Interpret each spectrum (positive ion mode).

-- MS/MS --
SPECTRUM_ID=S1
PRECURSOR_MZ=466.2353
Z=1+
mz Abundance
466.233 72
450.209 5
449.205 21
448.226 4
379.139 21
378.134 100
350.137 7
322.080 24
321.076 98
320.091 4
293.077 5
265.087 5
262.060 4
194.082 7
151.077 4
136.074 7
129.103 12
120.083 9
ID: C26H32N3O5+; most likely C26H31N3O5 as [M+H]+. No structure assigned. Confidence 0.94. RT 202 s.
Chance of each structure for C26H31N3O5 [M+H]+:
COc1cc2ccc1Oc1cc(ccc1O)C=CC(=O)NCCCCNCCCNC(=O)C=C2: 0.18
COc1cc2ccc1C=CC(=O)NCCCCNCCCNC(=O)C=Cc1ccc(O)c(c1)O2: 0.16
other: 0.66
Peak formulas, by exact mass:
466.233 precursor
378.134 C22H20NO5+
265.087 C17H13O3+
194.082 C10H12NO3+
129.103 C6H13N2O+

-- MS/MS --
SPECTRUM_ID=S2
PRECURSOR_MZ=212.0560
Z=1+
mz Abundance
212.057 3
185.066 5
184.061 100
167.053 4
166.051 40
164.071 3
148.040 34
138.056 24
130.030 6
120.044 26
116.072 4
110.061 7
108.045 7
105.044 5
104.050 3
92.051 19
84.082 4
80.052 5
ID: C9H10NO5+; most likely C9H9NO5 as [M+H]+. No structure assigned. Confidence 0.97. RT 27 s.
Chance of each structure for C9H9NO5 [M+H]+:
4-(2-hydroxyethyl)pyridine-2,6-dicarboxylic acid, O=C(O)c1cc(CCO)cc(C(=O)O)n1: 0.23
O=C(O)c1ccc(CC(O)C(=O)O)cn1 (in silico): 0.08
O=C(O)C(=O)C=CC1=CNC(C(=O)O)C1: 0.03
other: 0.66
Peak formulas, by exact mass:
212.057 precursor
184.061 C8H10NO4+
166.051 C8H8NO3+
148.040 C8H6NO2+
138.056 C7H8NO2+
120.044 C7H6NO+
110.061 C6H8NO+
108.045 C6H6NO+
92.051 C6H6N+

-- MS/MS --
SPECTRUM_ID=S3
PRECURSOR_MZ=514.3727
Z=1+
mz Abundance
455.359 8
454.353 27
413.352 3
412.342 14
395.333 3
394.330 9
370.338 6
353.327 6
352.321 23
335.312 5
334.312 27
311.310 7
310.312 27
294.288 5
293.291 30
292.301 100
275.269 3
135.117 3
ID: C28H52NO7+; most likely C28H51NO7 as [M+H]+. No structure assigned. Class: Carboxylic acids and derivatives. Confidence 0.98. RT 567 s.
Chance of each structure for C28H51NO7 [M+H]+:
CCCCCCCCCCCCCCCCC(OC(C)=O)C(OC(C)=O)C(COC(C)=O)NC(C)=O (in silico): 0.17
other: 0.83
Peak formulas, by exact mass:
454.353 C26H48NO5+
412.342 C24H46NO4+
334.312 C22H40NO+
310.312 C20H40NO+
292.301 C20H38N+

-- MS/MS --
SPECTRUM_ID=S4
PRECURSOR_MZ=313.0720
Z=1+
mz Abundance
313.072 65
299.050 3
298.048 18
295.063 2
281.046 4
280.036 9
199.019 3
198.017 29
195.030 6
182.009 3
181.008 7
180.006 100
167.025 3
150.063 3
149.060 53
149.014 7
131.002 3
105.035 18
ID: C17H13O6+; most likely C17H12O6 as [M+H]+. No structure assigned. Confidence 0.96. RT 316 s.
Chance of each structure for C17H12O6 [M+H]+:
Betavulgarin, COc1c2c(cc3occ(-c4ccccc4O)c(=O)c13)OCO2: 0.49
other: 0.51
Peak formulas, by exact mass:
313.072 precursor
298.048 C16H10O6+•
198.017 C8H6O6+•
195.030 C9H7O5+
149.060 C9H9O2+
105.035 C7H5O+

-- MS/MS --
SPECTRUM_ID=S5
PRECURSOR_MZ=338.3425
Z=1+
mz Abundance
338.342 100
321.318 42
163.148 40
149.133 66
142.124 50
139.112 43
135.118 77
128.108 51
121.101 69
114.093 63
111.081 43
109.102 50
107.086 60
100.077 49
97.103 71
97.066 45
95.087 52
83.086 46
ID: Lipid FA 22:1 amide (C22H43NO, [M+H]+), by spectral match. Compound class: fatty acid amide. RT 585 s.
Peak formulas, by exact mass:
338.342 precursor
321.318 C22H41O+
163.148 C12H19+
149.133 C11H17+
142.124 C8H16NO+
139.112 C9H15O+
135.118 C10H15+
128.108 C7H14NO+
121.101 C9H13+
114.093 C6H12NO+
111.081 C7H11O+
109.102 C8H13+
107.086 C8H11+
100.077 C5H10NO+
97.103 C7H13+
97.066 C6H9O+
95.087 C7H11+
83.086 C6H11+

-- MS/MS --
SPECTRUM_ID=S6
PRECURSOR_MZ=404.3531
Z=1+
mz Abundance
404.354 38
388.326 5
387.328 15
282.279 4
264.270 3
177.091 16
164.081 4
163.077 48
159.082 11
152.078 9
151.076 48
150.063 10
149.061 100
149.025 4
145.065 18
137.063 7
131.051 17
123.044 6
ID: Composition C26H46NO2+; not identified further. Class: Carboxylic acids and derivatives. Confidence 1.00. RT 464 s.
Peak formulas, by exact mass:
404.354 precursor
387.328 C26H43O2+
177.091 C11H13O2+
163.077 C10H11O2+
159.082 C11H11O+
151.076 C9H11O2+
149.061 C9H9O2+
145.065 C10H9O+
123.044 C7H7O2+

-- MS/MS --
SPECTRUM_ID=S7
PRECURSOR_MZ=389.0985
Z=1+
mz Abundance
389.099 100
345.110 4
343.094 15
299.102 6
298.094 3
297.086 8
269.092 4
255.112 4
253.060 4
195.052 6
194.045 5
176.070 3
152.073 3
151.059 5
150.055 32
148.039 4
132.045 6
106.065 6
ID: C18H17N2O8+; most likely C18H16N2O8 as [M+H]+. No structure assigned. Confidence 0.98. RT 117 s.
Chance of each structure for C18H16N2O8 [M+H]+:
Betanidin, O=C(O)C1=NC(C(=O)O)CC(C=CN2c3cc(O)c(O)cc3CC2C(=O)O)=C1: 0.30
other: 0.70
Peak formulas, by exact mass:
389.099 precursor
345.110 C17H17N2O6+
343.094 C17H15N2O6+
269.092 C15H13N2O3+
253.060 C11H11NO6+•
195.052 C9H9NO4+•
194.045 C9H8NO4+
150.055 C8H8NO2+
148.039 C8H6NO2+
132.045 C8H6NO+
106.065 C7H8N+

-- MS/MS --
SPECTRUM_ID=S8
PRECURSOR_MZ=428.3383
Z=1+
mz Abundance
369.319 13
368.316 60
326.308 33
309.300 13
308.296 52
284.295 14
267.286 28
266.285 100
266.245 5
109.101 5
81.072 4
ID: C24H46NO5+; most likely C24H45NO5 as [M+H]+. No structure assigned. Class: Carboxylic acids and derivatives. Confidence 0.97. RT 539 s.
Chance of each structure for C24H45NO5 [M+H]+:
[(2S,3R)-2-acetamido-3-acetyloxyoctadecyl] acetate, CCCCCCCCCCCCCCCC(OC(C)=O)C(COC(C)=O)NC(C)=O: 0.41
[2-acetamido-2-(acetyloxymethyl)heptadecyl] acetate, CCCCCCCCCCCCCCCC(COC(C)=O)(COC(C)=O)NC(C)=O: 0.08
CC(=O)NC(CCC(C)CCCC(C)CCCC(C)C)(COC(C)=O)COC(C)=O: 0.06
other: 0.45
Peak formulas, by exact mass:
368.316 C22H42NO3+
326.308 C20H40NO2+
308.296 C20H38NO+
284.295 C18H38NO+
266.285 C18H36N+
109.101 C8H13+

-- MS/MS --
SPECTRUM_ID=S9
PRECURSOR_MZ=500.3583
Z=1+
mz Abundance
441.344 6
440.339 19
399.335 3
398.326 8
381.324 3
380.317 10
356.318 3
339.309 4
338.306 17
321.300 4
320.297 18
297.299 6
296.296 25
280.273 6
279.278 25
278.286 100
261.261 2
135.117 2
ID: C27H50NO7+; most likely C27H49NO7 as [M+H]+. No structure assigned. Class: Carboxylic acids and derivatives. Confidence 0.94. RT 551 s.
Chance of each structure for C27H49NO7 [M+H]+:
CCCCCCCCCCCCCCCC(OC(C)=O)C(OC(C)=O)C(COC(C)=O)NC(C)=O (in silico): 0.15
other: 0.85
Peak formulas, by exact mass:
440.339 C25H46NO5+
398.326 C23H44NO4+
380.317 C23H42NO3+
338.306 C21H40NO2+
320.297 C21H38NO+
296.296 C19H38NO+
278.286 C19H36N+

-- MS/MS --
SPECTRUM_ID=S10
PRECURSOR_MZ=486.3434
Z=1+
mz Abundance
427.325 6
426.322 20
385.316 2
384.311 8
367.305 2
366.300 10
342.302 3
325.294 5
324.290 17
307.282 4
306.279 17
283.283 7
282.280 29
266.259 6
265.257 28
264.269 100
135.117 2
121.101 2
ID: C26H48NO7+; most likely C26H47NO7 as [M+H]+. No structure assigned. Class: Carboxylic acids and derivatives. Confidence 1.00. RT 533 s.
Chance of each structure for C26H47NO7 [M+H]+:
[(2S,3S,4R)-2-acetamido-3,4-diacetyloxyoctadecyl] acetate, CCCCCCCCCCCCCCC(OC(C)=O)C(OC(C)=O)C(COC(C)=O)NC(C)=O: 0.45
CC(=O)NC(COC(C)=O)C(OC(C)=O)C(CCCCCCCCCCCC(C)C)OC(C)=O (in silico): 0.09
other: 0.46
Peak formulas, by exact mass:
426.322 C24H44NO5+
384.311 C22H42NO4+
366.300 C22H40NO3+
324.290 C20H38NO2+
306.279 C20H36NO+
282.280 C18H36NO+
264.269 C18H34N+

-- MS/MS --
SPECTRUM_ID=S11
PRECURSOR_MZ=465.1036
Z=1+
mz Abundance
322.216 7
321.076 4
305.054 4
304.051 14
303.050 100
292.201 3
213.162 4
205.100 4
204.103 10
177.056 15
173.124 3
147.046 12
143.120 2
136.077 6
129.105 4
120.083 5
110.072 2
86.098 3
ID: Composition C21H21O12+; not identified further. Class: Flavonoids. Confidence 0.99. RT 231 s.
Peak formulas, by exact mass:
321.076 C19H13O5+
303.050 C15H11O7+
177.056 C10H9O3+

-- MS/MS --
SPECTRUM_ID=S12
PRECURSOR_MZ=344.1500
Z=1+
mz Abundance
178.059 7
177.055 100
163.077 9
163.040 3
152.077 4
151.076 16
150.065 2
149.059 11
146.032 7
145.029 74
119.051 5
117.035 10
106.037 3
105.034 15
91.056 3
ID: C19H21NO5, seen as [M+H]+. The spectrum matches n-feruloyl-3-methoxytyramine, COc1cc(C=CC(O)=NCCc2ccc(O)c(OC)c2)ccc1O (MSI level 2). (Phenylpropanoids and polyketides > Cinnamic acids and derivatives). RT 272 s.
Peak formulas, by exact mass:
177.055 C10H9O3+
151.076 C9H11O2+
145.029 C9H5O2+

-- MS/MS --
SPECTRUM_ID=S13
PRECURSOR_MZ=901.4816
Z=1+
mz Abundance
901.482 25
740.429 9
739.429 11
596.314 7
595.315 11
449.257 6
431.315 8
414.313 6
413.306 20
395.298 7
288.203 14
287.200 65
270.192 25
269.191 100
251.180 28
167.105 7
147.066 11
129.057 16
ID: Composition C45H73O18+; not identified further. Class: Steroids and steroid derivatives. Confidence 0.97. RT 250 s.
Chance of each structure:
CC(CCC1(O)OC2CC3C4CC=C5CC(O)CC(OC6OC(CO)C(O)C(O)C6O)C5(C)C4CCC3(C)C2C1C)COC1OC(CO)C(O)C(O)C1OC1OC(C)C(O)C(O)C1O as [M+H-H2O]+: 0.15
CC(CCC1(O)OC2CC3C4CC=C5CC(O)CC(OC6OC(CO)C(O)C(O)C6OC6OC(C)C(O)C(O)C6O)C5(C)C4CCC3(C)C2C1C)COC1OC(CO)C(O)C(O)C1O as [M+H-H2O]+: 0.09
CC(CCC1(O)OC2CC3C4=CC=C5CC(OC6OC(CO)C(O)C(O)C6OC6OC(C)C(O)C(O)C6O)CCC5(C)C4CCC3(C)C2C1C)COC1OC(CO)C(O)C(O)C1O as [M+H]+: 0.08
CC1CCC2(OC1)OC1CC3C4CC=C5CC(OC6OC(CO)C(O)C(OC7OC(CO)C(O)C(O)C7O)C6OC6OC(C)C(O)C(O)C6O)CC(O)C5(C)C4CCC3(C)C1C2C as [M+H]+: 0.04
CC(CCC1(O)OC2CC3C4CC=C5CC(OC6OC(CO)C(O)C(O)C6OC6OC(C)C(O)C(O)C6O)CC(O)C5(C)C4CCC3(C)C2C1C)COC1OC(CO)C(O)C(O)C1O as [M+H-H2O]+ (in silico): 0.03
other: 0.61
Peak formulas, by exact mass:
901.482 precursor
739.429 C39H63O13+
595.315 C31H47O11+
449.257 C25H37O7+
431.315 C27H43O4+
413.306 C27H41O3+
395.298 C27H39O2+
287.200 C19H27O2+
269.191 C19H25O+
251.180 C19H23+
147.066 C6H11O4+

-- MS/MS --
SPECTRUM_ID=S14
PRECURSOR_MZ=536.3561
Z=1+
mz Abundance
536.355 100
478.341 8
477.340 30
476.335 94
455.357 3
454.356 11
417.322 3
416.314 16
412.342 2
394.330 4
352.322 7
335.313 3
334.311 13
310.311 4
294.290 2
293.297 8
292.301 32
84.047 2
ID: C28H51NNaO7+; most likely C28H51NO7 as [M+Na]+. No structure assigned. Class: Carboxylic acids and derivatives. Another ion of the same compound would help confirm this. Confidence 0.92. RT 567 s.
Peak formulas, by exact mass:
536.355 precursor
476.335 C26H47NNaO5+
454.356 C26H48NO5+
416.314 C24H43NNaO3+
394.330 C22H45NNaO3+
310.311 C20H40NO+
292.301 C20H38N+

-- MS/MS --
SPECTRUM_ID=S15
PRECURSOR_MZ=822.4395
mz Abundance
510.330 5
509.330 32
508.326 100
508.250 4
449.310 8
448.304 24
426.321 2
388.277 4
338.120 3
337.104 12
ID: Not annotated. RT 535 s.

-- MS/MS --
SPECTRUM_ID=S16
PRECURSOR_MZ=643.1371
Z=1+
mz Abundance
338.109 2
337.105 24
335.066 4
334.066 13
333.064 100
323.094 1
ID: Composition C24H28N8NaO8S2+; not identified further. Confidence 0.98. RT 264 s.

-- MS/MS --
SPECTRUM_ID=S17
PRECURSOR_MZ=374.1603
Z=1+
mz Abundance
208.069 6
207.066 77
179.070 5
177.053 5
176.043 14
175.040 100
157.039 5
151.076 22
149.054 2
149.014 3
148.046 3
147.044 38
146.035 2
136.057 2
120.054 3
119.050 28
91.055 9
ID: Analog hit: n-feruloyl-3-methoxytyramine | COc1cc(C=CC(O)=NCCc2ccc(O)c(OC)c2)ccc1O | [M+H]+ | delta +30.0106 | +CH2O. Formula C20H23NO6, [M+H]+. The link is tentative. RT 272 s.
Peak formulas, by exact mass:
207.066 C11H11O4+
175.040 C10H7O3+
151.076 C9H11O2+
147.044 C9H7O2+
119.050 C8H7O+

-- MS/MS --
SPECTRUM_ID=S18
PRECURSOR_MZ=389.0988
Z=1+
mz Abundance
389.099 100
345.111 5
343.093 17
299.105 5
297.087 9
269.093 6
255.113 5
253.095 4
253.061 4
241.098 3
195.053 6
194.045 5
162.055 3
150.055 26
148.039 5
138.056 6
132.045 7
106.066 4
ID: C18H17N2O8+; most likely C18H16N2O8 as [M+H]+. No structure assigned. Confidence 0.98. RT 71 s.
Chance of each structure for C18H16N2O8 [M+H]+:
Betanidin, O=C(O)C1=NC(C(=O)O)CC(C=CN2c3cc(O)c(O)cc3CC2C(=O)O)=C1: 0.30
other: 0.70
Peak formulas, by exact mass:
389.099 precursor
345.111 C17H17N2O6+
343.093 C17H15N2O6+
299.105 C16H15N2O4+
297.087 C16H13N2O4+
269.093 C15H13N2O3+
255.113 C15H15N2O2+
253.061 C14H9N2O3+
241.098 C14H13N2O2+
195.053 C9H9NO4+•
194.045 C9H8NO4+
150.055 C8H8NO2+
138.056 C7H8NO2+
132.045 C8H6NO+
106.066 C7H8N+

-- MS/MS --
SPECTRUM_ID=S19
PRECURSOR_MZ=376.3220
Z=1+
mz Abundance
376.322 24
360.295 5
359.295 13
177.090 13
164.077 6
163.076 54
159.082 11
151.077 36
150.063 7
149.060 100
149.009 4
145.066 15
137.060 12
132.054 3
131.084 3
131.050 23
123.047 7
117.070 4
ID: Composition C24H42NO2+; not identified further. Class: Carboxylic acids and derivatives. Confidence 1.00. RT 426 s.
Peak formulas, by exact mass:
376.322 precursor
359.295 C24H39O2+
163.076 C10H11O2+
159.082 C11H11O+
151.077 C9H11O2+
149.060 C9H9O2+
145.066 C10H9O+
137.060 C8H9O2+
131.050 C9H7O+
117.070 C9H9+

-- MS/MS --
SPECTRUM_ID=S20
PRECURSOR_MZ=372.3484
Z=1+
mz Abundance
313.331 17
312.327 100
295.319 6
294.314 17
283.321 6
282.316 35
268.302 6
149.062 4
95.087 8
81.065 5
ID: C22H46NO3+; most likely C22H45NO3 as [M+H]+. No structure assigned. Confidence 0.99. RT 477 s.
Peak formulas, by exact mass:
312.327 C20H42NO+
282.316 C19H40N+
268.302 C18H38N+
95.087 C7H11+

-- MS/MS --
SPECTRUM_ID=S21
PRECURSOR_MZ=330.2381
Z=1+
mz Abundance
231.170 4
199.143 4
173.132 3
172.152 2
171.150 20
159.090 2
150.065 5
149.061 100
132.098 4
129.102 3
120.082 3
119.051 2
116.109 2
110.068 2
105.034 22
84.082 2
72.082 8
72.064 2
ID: C16H32N3O4+; most likely C16H31N3O4 as [M+H]+. No structure assigned. Confidence 0.94. RT 199 s.
Chance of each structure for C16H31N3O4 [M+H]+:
Val-Val-Ile, CCC(C)C(NC(=O)C(NC(=O)C(N)C(C)C)C(C)C)C(=O)O: 0.08
Val-Val-Leu, CC(C)CC(NC(=O)C(NC(=O)C(N)C(C)C)C(C)C)C(=O)O: 0.05
other: 0.87
Peak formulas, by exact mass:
231.170 C11H23N2O3+
171.150 C9H19N2O+
149.061 C9H9O2+
105.034 C7H5O+

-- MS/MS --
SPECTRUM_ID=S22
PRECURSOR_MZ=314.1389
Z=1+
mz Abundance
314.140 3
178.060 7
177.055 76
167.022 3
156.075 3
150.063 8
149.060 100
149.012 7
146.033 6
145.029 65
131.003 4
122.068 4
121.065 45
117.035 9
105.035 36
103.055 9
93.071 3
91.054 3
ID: Level 3: C18H19NO4 | [M+H]+ | feruloyltyramine or isomer | COc1cc(C=CC(=O)NCCc2ccc(O)cc2)ccc1O. (Benzenoids / Phenols). RT 267 s.
Peak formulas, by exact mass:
314.140 precursor
177.055 C10H9O3+
149.060 C9H9O2+
145.029 C9H5O2+
121.065 C8H9O+
117.035 C8H5O+
103.055 C8H7+
93.071 C7H9+
91.054 C7H7+

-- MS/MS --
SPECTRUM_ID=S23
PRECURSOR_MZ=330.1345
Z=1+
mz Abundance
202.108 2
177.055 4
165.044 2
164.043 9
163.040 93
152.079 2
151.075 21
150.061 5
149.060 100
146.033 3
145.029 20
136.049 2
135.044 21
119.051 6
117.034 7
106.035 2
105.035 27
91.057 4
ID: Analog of n-feruloyl-3-methoxytyramine (COc1cc(C=CC(O)=NCCc2ccc(O)c(OC)c2)ccc1O); mass difference -14.0157, -CH2. Formula C18H19NO5, [M+H]+. The formula is firmer than the structure. RT 249 s.
Peak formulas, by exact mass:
177.055 C10H9O3+
163.040 C9H7O3+
151.075 C9H11O2+
149.060 C9H9O2+
145.029 C9H5O2+
135.044 C8H7O2+
119.051 C8H7O+
117.034 C8H5O+
105.035 C7H5O+

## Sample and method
Source given for the study: food fermentation metagenome
Instrument: maXis
Study design: Untargeted LC-MS/MS metabolomics of commercial and homemade fermented beverages and related liquid foods (beer, wine, kombucha, spirits, kefir and others) from the Global FoodOmics project. Samples differ by product type and there is no experimental intervention.
Preparation in this study: Ethanol extraction of fermented liquids; C18 reversed-phase UHPLC, Bruker maXis Impact, positive polarity LC-MS/MS.
Method: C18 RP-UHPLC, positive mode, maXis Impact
Extract: ethanol
Project: GFOP - Food - Plate3 fermentedLQ
Accession: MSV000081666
